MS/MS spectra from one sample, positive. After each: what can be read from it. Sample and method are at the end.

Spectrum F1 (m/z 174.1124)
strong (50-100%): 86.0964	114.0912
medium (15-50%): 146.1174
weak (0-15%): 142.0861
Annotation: Likely formula C8H15NO3 ([M+H]+, ion C8H16NO3+). Likely class: Carboxylic acids and derivatives. Elutes at 166 s.
Structure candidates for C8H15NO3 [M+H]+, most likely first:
- N-acetyl-l-leucine, CC(=O)NC(CC(C)C)C(=O)O (14%)
- other (86%)
Fragment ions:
- m/z 146.1174 C7H16NO2+ (CO lost)
- m/z 114.0912 C6H12NO+ (C2H4O2 lost)
- m/z 86.0964 C5H12N+ (C3H4O3 lost)

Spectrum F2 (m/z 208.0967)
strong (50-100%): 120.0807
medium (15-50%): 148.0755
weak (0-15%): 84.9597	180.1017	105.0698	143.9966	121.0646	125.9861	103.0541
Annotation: Level 3: related to the [M+H]+ ion of 3-hydroxypentanoyl phenylalanine, CCC(O)CC(=O)NC(Cc1ccccc1)C(=O)O, with -C3H6O (-58.0419 Da). So [M+H]+ of C11H13NO3. The link is tentative. Elutes at 178 s.
Fragment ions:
- m/z 180.1017 C10H14NO2+ (CO lost)
- m/z 148.0755 C9H10NO+ (C2H4O2 lost)
- m/z 121.0646 C8H9O+ (C3H5NO2 lost)
- m/z 120.0807 C8H10N+ (C3H4O3 lost)
- m/z 103.0541 C8H7+ (C3H7NO3 lost)

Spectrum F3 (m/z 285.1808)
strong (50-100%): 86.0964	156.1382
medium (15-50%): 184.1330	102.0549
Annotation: Best ion formula, uncertain: C14H25N2O4+. Elutes at 178 s.
Fragment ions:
- m/z 184.1330 C10H18NO2+ (C4H7NO2 lost)
- m/z 156.1382 C9H18NO+ (C5H7NO3 lost)
- m/z 102.0549 C4H8NO2+ (C10H17NO2 lost)
- m/z 86.0964 C5H12N+ (C9H13NO4 lost)

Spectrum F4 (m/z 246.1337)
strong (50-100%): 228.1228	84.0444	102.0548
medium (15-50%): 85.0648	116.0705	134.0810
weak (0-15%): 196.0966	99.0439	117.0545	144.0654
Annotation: Likely formula C11H19NO5 ([M+H]+, ion C11H20NO5+). Elutes at 178 s.
Fragment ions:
- m/z 228.1228 C11H18NO4+ (H2O lost)
- m/z 196.0966 C10H14NO3+ (CH6O2 lost)
- m/z 144.0654 C6H10NO3+ (C5H10O2 lost)
- m/z 134.0810 C5H12NO3+ (C6H8O2 lost)
- m/z 117.0545 C5H9O3+ (C6H11NO2 lost)
- m/z 116.0705 C5H10NO2+ (C6H10O3 lost)
- m/z 102.0548 C4H8NO2+ (C7H12O3 lost)
- m/z 99.0439 C5H7O2+ (C6H13NO3 lost)
- m/z 85.0648 C5H9O+ (C6H11NO4 lost)
- m/z 84.0444 C4H6NO+ (C7H14O4 lost)

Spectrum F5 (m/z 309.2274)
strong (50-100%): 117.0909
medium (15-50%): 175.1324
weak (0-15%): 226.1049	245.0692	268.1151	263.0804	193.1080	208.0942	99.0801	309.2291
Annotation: Likely formula C15H32O6 ([M+H]+, ion C15H33O6+). Likely class: Organooxygen compounds. Elutes at 176 s.
Structure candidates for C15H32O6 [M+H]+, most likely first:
- PPG (5), CC(O)COC(C)COC(C)COC(C)COC(C)CO (28%)
- OCCCOCCCOCCCOCCCOCCCO (6%)
- CC(O)COCC(C)OC(C)COCC(C)OC(C)CO (4%)
- other (62%)
Fragment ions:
- m/z 309.2291 precursor
- m/z 175.1324 C9H19O3+ (C6H14O3 lost)
- m/z 117.0909 C6H13O2+ (C9H20O4 lost)
- m/z 99.0801 C6H11O+

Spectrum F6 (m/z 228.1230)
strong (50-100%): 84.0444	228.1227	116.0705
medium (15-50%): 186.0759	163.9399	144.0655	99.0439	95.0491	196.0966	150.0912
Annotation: The ion is C11H18NO4+. Elutes at 177 s.
Fragment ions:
- m/z 228.1227 precursor
- m/z 196.0966 C10H14NO3+ (CH4O lost)
- m/z 186.0759 C8H12NO4+ (C3H6 lost)
- m/z 150.0912 C9H12NO+ (C2H6O3 lost)
- m/z 144.0655 C6H10NO3+ (C5H8O lost)
- m/z 116.0705 C5H10NO2+ (C6H8O2 lost)
- m/z 99.0439 C5H7O2+ (C6H11NO2 lost)
- m/z 95.0491 C6H7O+ (C5H11NO3 lost)
- m/z 84.0444 C4H6NO+ (C7H12O3 lost)

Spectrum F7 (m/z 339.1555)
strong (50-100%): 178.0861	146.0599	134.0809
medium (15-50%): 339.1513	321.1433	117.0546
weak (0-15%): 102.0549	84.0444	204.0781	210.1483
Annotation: Best ion formula, uncertain: C16H23N2O6+. Another ion of the same compound would help confirm this. Elutes at 175 s.
Fragment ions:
- m/z 339.1513 precursor
- m/z 321.1433 C16H21N2O5+ (H2O lost)
- m/z 178.0861 C10H12NO2+ (C6H11NO4 lost)
- m/z 146.0599 C9H8NO+ (C7H15NO5 lost)
- m/z 134.0809 C5H12NO3+
- m/z 117.0546 C5H9O3+
- m/z 102.0549 C4H8NO2+
- m/z 84.0444 C4H6NO+

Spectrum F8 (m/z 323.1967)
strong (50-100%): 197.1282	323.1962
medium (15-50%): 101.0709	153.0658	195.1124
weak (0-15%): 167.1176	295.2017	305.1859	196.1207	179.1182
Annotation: Best ion formula, uncertain: C17H27N2O4+. Elutes at 176 s.
Structure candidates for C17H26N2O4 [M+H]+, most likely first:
- CC1(C(=O)O)CCC(C(=O)NNC(=O)C2CC23CCC3)C1(C)C (35%)
- CCC=C(C)NC(=O)C(OCC1(COC(C)=O)CC1)=C(C)C=N (7%)
- other (58%)
Fragment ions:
- m/z 323.1962 precursor
- m/z 295.2017 C16H27N2O3+ (CO lost)
- m/z 197.1282 C10H17N2O2+ (C7H10O2 lost)
- m/z 195.1124 C10H15N2O2+ (C7H12O2 lost)
- m/z 167.1176 C9H15N2O+ (C8H12O3 lost)
- m/z 153.0658 C7H9N2O2+ (C10H18O2 lost)
- m/z 101.0709 C4H9N2O+

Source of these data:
Instrument: Q Exactive
Run type: blank
Method: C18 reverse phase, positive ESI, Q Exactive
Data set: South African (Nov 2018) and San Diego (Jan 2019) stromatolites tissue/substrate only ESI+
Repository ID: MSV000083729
